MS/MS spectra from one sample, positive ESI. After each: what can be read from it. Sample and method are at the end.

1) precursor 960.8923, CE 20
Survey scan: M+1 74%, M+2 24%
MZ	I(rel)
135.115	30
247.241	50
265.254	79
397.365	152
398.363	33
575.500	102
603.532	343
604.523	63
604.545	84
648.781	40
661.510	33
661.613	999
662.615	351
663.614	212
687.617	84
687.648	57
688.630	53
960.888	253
Composition C61H118NO6+; not identified further. Confidence 1.00. It comes off at 627 s.
Peak formulas, by exact mass: m/z 688.630 C44H82NO4+; m/z 687.648 C42H87O6+; m/z 661.613 C43H81O4+; m/z 603.532 C39H71O4+; m/z 265.254 C18H33O+

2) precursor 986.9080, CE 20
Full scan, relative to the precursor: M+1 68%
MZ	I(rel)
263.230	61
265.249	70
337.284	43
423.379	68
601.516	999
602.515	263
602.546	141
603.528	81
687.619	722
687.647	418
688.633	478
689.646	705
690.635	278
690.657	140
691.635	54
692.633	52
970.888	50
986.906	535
Composition C63H120NO6+; not identified further. Confidence 1.00. It comes off at 629 s.
Peak formulas, by exact mass: m/z 986.906 C63H120NO6+ (precursor); m/z 970.888 C62H116NO6+ (CH4 lost); m/z 689.646 C45H85O4+; m/z 688.633 C44H82NO4+; m/z 687.647 C42H87O6+; m/z 602.515 C38H68NO4+; m/z 601.516 C39H69O4+

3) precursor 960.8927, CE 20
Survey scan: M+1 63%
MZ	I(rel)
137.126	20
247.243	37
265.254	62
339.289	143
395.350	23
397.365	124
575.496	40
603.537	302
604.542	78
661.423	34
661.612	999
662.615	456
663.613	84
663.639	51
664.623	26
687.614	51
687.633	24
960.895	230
Composition C61H118NO6+; not identified further. Confidence 1.00. It comes off at 628 s.
Peak formulas, by exact mass: m/z 960.895 C61H118NO6+ (precursor); m/z 661.612 C43H81O4+; m/z 603.537 C39H71O4+; m/z 339.289 C21H39O3+; m/z 265.254 C18H33O+

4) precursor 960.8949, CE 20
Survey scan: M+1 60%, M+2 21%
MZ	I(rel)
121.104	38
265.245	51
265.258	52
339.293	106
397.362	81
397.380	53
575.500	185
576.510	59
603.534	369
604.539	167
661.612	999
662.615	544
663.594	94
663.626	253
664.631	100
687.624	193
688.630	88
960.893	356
Composition C61H118NO6+; not identified further. Confidence 1.00. It comes off at 626 s.
Peak formulas, by exact mass: m/z 960.893 C61H118NO6+ (precursor); m/z 663.594 C42H79O5+; m/z 662.615 C42H80NO4+; m/z 661.612 C43H81O4+; m/z 603.534 C39H71O4+; m/z 339.293 C21H39O3+

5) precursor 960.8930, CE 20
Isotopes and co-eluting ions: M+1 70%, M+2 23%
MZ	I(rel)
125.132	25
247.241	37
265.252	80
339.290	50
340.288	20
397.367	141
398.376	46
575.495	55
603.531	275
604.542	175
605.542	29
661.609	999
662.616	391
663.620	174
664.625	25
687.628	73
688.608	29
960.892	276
Composition C61H118NO6+; not identified further. Class: Glycerolipids. Confidence 1.00. It comes off at 627 s.
Peak formulas, by exact mass: m/z 960.892 C61H118NO6+ (precursor); m/z 687.628 C45H83O4+; m/z 662.616 C42H80NO4+; m/z 397.367 C25H49O3+; m/z 339.290 C21H39O3+; m/z 265.252 C18H33O+

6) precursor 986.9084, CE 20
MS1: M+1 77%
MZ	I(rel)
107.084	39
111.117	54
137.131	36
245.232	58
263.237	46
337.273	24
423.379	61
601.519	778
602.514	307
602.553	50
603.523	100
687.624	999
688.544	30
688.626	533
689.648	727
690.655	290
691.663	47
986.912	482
Composition C63H120NO6+; not identified further. Confidence 1.00. It comes off at 628 s.
Peak formulas, by exact mass: m/z 986.912 C63H120NO6+ (precursor); m/z 691.663 C45H87O4+; m/z 689.648 C45H85O4+; m/z 688.626 C44H82NO4+; m/z 602.553 C39H72NO3+; m/z 602.514 C38H68NO4+; m/z 601.519 C39H69O4+; m/z 263.237 C18H31O+; m/z 111.117 C8H15+

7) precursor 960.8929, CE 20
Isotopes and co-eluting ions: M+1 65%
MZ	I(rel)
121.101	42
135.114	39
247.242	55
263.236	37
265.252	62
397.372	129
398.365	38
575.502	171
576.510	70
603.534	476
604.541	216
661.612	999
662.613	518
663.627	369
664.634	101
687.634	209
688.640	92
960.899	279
Composition C61H118NO6+; not identified further. Confidence 1.00. It comes off at 625 s.
Peak formulas, by exact mass: m/z 960.899 C61H118NO6+ (precursor); m/z 687.634 C45H83O4+; m/z 663.627 C43H83O4+; m/z 662.613 C42H80NO4+; m/z 661.612 C43H81O4+; m/z 603.534 C39H71O4+; m/z 575.502 C37H67O4+; m/z 265.252 C18H33O+; m/z 247.242 C18H31+; m/z 121.101 C9H13+

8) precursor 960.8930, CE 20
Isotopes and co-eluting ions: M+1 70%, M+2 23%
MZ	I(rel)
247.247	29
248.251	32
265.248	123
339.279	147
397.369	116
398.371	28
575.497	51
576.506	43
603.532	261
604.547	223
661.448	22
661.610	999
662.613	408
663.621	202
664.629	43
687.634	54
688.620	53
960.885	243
Composition C61H118NO6+; not identified further. Confidence 1.00. It comes off at 628 s.
Peak formulas, by exact mass: m/z 687.634 C45H83O4+; m/z 664.629 C42H82NO4+; m/z 661.610 C43H81O4+; m/z 603.532 C39H71O4+; m/z 576.506 C36H66NO4+; m/z 397.369 C25H49O3+

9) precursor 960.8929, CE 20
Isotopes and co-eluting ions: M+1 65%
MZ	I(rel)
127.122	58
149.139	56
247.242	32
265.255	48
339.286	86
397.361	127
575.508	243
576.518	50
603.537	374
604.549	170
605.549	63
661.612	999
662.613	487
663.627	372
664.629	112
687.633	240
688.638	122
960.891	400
Composition C61H118NO6+; not identified further. Confidence 1.00. It comes off at 625 s.
Peak formulas, by exact mass: m/z 960.891 C61H118NO6+ (precursor); m/z 687.633 C45H83O4+; m/z 663.627 C43H83O4+; m/z 661.612 C43H81O4+; m/z 605.549 C39H73O4+; m/z 604.549 C35H74NO6+; m/z 603.537 C39H71O4+; m/z 576.518 C33H70NO6+; m/z 575.508 C37H67O4+; m/z 265.255 C18H33O+

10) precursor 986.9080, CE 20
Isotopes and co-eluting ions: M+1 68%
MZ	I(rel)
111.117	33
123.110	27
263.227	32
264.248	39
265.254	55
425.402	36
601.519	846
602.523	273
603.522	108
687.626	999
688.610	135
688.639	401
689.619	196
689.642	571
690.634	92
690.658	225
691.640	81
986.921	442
Composition C63H120NO6+; not identified further. Confidence 1.00. It comes off at 628 s.
Peak formulas, by exact mass: m/z 986.921 C63H120NO6+ (precursor); m/z 689.642 C45H85O4+; m/z 687.626 C45H83O4+; m/z 601.519 C39H69O4+; m/z 265.254 C18H33O+

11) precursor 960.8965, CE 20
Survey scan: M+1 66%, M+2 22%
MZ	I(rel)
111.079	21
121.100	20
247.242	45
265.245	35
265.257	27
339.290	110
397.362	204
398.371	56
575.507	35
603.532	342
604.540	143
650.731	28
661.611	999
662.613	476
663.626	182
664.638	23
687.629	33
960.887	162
Composition C61H118NO6+; not identified further. Confidence 1.00. It comes off at 629 s.
Peak formulas, by exact mass: m/z 661.611 C43H81O4+; m/z 339.290 C21H39O3+; m/z 247.242 C18H31+

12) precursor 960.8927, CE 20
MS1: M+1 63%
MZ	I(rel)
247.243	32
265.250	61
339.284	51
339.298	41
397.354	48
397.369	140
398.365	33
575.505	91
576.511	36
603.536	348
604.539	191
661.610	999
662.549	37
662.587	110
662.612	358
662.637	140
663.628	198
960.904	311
Composition C61H118NO6+; not identified further. Class: Glycerolipids. Confidence 1.00. It comes off at 628 s.
Peak formulas, by exact mass: m/z 960.904 C61H118NO6+ (precursor); m/z 663.628 C43H83O4+; m/z 603.536 C39H71O4+; m/z 575.505 C37H67O4+; m/z 397.369 C25H49O3+

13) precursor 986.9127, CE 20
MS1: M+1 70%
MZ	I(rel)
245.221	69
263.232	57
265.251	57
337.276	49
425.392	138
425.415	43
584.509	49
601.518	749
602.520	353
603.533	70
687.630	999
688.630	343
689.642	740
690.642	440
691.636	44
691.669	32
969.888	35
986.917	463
Composition C63H120NO6+; not identified further. Confidence 1.00. It comes off at 629 s.
Peak formulas, by exact mass: m/z 986.917 C63H120NO6+ (precursor); m/z 690.642 C44H84NO4+; m/z 689.642 C45H85O4+; m/z 688.630 C44H82NO4+; m/z 687.630 C45H83O4+; m/z 603.533 C39H71O4+; m/z 601.518 C39H69O4+; m/z 425.415 C31H53+; m/z 337.276 C21H37O3+

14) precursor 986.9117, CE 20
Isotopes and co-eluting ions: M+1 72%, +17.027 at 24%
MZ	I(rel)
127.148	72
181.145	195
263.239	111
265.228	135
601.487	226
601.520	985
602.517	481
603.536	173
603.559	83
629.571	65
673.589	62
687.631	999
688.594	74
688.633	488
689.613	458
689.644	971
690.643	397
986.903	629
Level 4: C63H120NO6+. It comes off at 626 s.
Peak formulas, by exact mass: m/z 690.643 C44H84NO4+; m/z 689.644 C45H85O4+; m/z 689.613 C44H81O5+; m/z 688.594 C43H78NO5+; m/z 687.631 C45H83O4+; m/z 629.571 C38H77O6+; m/z 603.559 C36H75O6+; m/z 603.536 C39H71O4+; m/z 602.517 C38H68NO4+; m/z 601.520 C39H69O4+; m/z 263.239 C18H31O+; m/z 127.148 C9H19+

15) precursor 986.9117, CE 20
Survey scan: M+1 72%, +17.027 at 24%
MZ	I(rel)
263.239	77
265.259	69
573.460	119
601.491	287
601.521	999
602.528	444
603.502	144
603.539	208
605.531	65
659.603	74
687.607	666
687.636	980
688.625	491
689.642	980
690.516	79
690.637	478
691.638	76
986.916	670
Composition C63H120NO6+; not identified further. Class: Glycerolipids. Confidence 0.98. It comes off at 626 s.
Peak formulas, by exact mass: m/z 986.916 C63H120NO6+ (precursor); m/z 690.637 C44H84NO4+; m/z 689.642 C45H85O4+; m/z 688.625 C44H82NO4+; m/z 687.636 C45H83O4+; m/z 659.603 C43H79O4+; m/z 603.539 C39H71O4+; m/z 603.502 C38H67O5+; m/z 601.521 C39H69O4+; m/z 263.239 C18H31O+

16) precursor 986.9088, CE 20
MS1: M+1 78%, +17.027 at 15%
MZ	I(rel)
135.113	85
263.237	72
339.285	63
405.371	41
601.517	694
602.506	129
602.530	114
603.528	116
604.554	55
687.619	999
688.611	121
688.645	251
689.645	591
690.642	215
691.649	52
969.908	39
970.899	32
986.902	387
Composition C63H120NO6+; not identified further. Class: Glycerolipids. Confidence 1.00. It comes off at 627 s.
Peak formulas, by exact mass: m/z 690.642 C44H84NO4+; m/z 689.645 C45H85O4+; m/z 688.645 C41H86NO6+; m/z 604.554 C35H74NO6+; m/z 601.517 C39H69O4+; m/z 405.371 C27H49O2+; m/z 263.237 C18H31O+

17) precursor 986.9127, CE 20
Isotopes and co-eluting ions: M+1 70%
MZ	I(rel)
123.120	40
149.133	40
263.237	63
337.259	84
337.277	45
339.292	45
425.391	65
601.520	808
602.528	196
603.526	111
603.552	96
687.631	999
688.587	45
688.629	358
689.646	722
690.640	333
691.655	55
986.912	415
Composition C63H120NO6+; not identified further. Class: Glycerolipids. Confidence 1.00. It comes off at 629 s.
Peak formulas, by exact mass: m/z 986.912 C63H120NO6+ (precursor); m/z 690.640 C44H84NO4+; m/z 689.646 C45H85O4+; m/z 688.629 C44H82NO4+; m/z 688.587 C43H78NO5+; m/z 687.631 C45H83O4+; m/z 601.520 C39H69O4+; m/z 339.292 C21H39O3+; m/z 337.277 C21H37O3+; m/z 337.259 C17H37O6+; m/z 263.237 C18H31O+; m/z 149.133 C11H17+

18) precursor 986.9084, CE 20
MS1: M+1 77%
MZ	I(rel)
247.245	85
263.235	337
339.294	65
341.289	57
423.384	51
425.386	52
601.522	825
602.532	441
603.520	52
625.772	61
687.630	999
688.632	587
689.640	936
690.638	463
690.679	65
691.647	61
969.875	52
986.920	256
Composition C63H120NO6+; not identified further. Confidence 1.00. It comes off at 627 s.
Peak formulas, by exact mass: m/z 986.920 C63H120NO6+ (precursor); m/z 690.679 C45H88NO3+; m/z 690.638 C44H84NO4+; m/z 688.632 C44H82NO4+; m/z 687.630 C45H83O4+; m/z 601.522 C39H69O4+; m/z 423.384 C27H51O3+; m/z 341.289 C24H37O+; m/z 247.245 C18H31+

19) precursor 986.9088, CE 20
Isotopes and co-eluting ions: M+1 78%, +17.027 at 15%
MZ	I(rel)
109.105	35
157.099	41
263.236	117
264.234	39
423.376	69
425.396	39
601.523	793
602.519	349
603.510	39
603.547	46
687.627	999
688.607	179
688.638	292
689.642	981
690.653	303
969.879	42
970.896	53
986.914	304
Composition C63H120NO6+; not identified further. Confidence 1.00. It comes off at 627 s.
Peak formulas, by exact mass: m/z 986.914 C63H120NO6+ (precursor); m/z 689.642 C45H85O4+; m/z 687.627 C45H83O4+; m/z 602.519 C38H68NO4+; m/z 601.523 C39H69O4+; m/z 263.236 C18H31O+

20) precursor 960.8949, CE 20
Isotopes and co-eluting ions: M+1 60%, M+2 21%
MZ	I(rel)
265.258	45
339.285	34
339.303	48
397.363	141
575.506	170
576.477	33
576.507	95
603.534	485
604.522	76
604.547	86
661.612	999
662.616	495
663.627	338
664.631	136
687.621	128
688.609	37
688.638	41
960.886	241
Composition C61H118NO6+; not identified further. Confidence 1.00. It comes off at 626 s.
Peak formulas, by exact mass: m/z 663.627 C43H83O4+; m/z 661.612 C43H81O4+; m/z 603.534 C39H71O4+; m/z 576.507 C36H66NO4+; m/z 575.506 C37H67O4+; m/z 339.303 C25H39+

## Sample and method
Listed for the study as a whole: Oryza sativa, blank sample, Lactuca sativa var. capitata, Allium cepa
MS platform: Waters Xevo G2 Q-Tof
Run details: organism: Glehnia littoralis; tissue: flower bud, flower
Project: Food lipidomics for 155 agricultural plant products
